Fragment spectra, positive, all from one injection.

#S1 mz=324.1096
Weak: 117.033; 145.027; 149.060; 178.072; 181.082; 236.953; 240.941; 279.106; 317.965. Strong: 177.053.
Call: Likely formula C15H17NO7 ([M+H]+, ion C15H18NO7+). (p = 0.95). Retention time: 1.9 min.
Candidates for C15H17NO7 [M+H]+, with the chance of each: 30% COc1cc(C=CC(=O)NC(CCC(=O)O)C(=O)O)ccc1O; 4% CCOC(=O)NC(=O)COC(=O)C=Cc1ccc(O)c(OC)c1; 66% something else
Annotated peaks: 117.033: C8H5O+; 145.027: C9H5O2+ (C6H13NO5 lost); 149.060: C9H9O2+ (C6H9NO5 lost); 177.053: C10H9O3+ (C5H9NO4 lost); 178.072: C6H12NO5+ (C9H6O2 lost)

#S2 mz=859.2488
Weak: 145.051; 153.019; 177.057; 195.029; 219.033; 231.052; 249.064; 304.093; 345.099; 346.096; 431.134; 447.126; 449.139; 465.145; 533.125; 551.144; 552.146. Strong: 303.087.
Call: Likely formula C37H46O23 ([M+H]+, ion C37H47O23+). (p = 0.90). Retention time: 2.4 min.
Annotated peaks: 195.029: C9H7O5+; 219.033: C4H11O10+; 303.087: C16H15O6+; 345.099: C11H21O12+; 431.134: C22H23O9+; 447.126: C22H23O10+; 533.125: C25H25O13+; 551.144: C18H31O19+

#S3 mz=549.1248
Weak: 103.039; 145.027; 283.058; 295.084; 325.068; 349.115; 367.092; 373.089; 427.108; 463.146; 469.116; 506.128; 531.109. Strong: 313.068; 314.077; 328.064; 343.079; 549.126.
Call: Likely formula C25H24O14 ([M+H]+, ion C25H25O14+). (p = 0.98). Retention time: 2.7 min.
Candidates for C25H24O14 [M+H]+, with the chance of each: 10% COc1cc(-c2coc3c(C4OC(COC(=O)CC(=O)O)C(O)C(O)C4O)c(O)cc(O)c3c2=O)ccc1O (in silico); 5% COc1cc(-c2cc(=O)c3c(O)cc(O)c(C4OC(COC(=O)CC(=O)O)C(O)C(O)C4O)c3o2)ccc1O (in silico); 85% something else
Annotated peaks: 103.039: C4H7O3+; 145.027: C9H5O2+; 283.058: C16H11O5+; 313.068: C17H13O6+; 325.068: C18H13O6+; 343.079: C18H15O7+; 367.092: C24H15O4+ (CH10O10 lost); 373.089: C19H17O8+ (C6H8O6 lost); 531.109: C25H23O13+ (H2O lost); 549.126: C25H25O14+ precursor

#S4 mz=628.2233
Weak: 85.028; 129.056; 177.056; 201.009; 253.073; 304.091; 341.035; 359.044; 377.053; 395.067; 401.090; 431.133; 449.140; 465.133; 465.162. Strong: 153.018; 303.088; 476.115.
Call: The ion is C28H38NO15+. (p = 1.00). Retention time: 2.8 min.
Annotated peaks: 85.028: C4H5O2+; 153.018: C7H5O4+; 359.044: C10H15O14+; 377.053: C10H17O15+; 401.090: C13H21O14+; 431.133: C22H23O9+ (C6H15NO6 lost); 449.140: C22H25O10+ (C6H13NO5 lost)

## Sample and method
Sample origin: Citrus sinensis
Instrument: maXis 4G
Study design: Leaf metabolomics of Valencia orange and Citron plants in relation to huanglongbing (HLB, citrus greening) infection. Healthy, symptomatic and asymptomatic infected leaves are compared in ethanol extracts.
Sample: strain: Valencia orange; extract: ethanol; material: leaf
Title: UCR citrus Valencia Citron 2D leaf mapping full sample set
